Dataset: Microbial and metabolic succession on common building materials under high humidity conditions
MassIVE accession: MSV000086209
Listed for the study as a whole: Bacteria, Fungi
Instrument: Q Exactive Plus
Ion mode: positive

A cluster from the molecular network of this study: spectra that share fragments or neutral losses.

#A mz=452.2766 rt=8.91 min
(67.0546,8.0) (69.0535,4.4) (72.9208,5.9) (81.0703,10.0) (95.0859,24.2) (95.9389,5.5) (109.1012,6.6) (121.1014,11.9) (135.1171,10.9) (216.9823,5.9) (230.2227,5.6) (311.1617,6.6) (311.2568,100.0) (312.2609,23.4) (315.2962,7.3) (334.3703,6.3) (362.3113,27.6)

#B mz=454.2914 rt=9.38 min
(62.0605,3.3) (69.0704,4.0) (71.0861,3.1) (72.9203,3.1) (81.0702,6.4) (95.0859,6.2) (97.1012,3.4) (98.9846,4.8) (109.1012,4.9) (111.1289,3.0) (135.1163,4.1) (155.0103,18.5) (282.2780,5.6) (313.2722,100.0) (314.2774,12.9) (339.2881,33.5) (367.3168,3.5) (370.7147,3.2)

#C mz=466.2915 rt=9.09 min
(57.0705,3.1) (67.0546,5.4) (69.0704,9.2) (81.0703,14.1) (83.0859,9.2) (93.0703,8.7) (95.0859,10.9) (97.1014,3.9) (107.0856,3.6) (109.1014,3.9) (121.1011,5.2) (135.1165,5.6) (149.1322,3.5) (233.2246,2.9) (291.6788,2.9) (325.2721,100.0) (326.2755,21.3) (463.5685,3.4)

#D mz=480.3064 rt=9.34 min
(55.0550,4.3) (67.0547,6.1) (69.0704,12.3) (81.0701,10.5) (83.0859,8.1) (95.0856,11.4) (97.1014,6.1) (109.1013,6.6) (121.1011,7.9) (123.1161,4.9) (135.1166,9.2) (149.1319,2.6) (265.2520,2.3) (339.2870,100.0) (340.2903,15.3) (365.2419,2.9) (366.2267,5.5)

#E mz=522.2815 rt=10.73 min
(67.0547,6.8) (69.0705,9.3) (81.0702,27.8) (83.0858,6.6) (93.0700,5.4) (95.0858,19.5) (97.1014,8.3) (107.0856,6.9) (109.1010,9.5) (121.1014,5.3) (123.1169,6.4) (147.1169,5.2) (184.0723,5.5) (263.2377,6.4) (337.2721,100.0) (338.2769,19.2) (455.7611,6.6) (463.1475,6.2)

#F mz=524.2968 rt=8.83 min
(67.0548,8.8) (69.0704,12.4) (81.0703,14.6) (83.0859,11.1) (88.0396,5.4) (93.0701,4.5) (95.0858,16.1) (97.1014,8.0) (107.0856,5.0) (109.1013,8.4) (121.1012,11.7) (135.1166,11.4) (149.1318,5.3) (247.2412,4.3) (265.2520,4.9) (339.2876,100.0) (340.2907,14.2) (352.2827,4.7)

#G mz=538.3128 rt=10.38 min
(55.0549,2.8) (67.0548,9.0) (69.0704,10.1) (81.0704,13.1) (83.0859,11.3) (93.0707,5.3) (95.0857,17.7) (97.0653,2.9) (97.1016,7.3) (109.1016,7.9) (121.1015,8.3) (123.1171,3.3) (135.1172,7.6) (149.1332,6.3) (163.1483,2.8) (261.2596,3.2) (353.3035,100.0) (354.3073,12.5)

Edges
B to C: +12.0001, +C
C to D: +14.0149, +CH2
D to F: +43.9904, +CO2
A to D: +28.0298, +C2H4
F to G: +14.0160, +CH2
E to F: +2.0153, +H2

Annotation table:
B: LPE 16:0, C21H44NO7P, [M+H]+; lysophosphatidylethanolamine by its class-specific fragments. Branching and the place of the chain on the backbone are not determined.
C: Lipid: LPE 17:1 (C22H44NO7P, [M+H]+). Double-bond position and branching are not determined.
D: [M+H]+ of LPE 18:1, C23H46NO7P (rule-based lipid annotation).
F: The ion is C24H47NO9P+. Class: Glycerophospholipids.
A: lysophosphatidylethanolamine; LPE 16:1; C21H42NO7P; [M+H]+.
G: The ion is C25H49NO9P+. Class: Glycerophospholipids. Estimated probability 0.97.
E: The ion is C24H45NO9P+. Class: Glycerophospholipids.
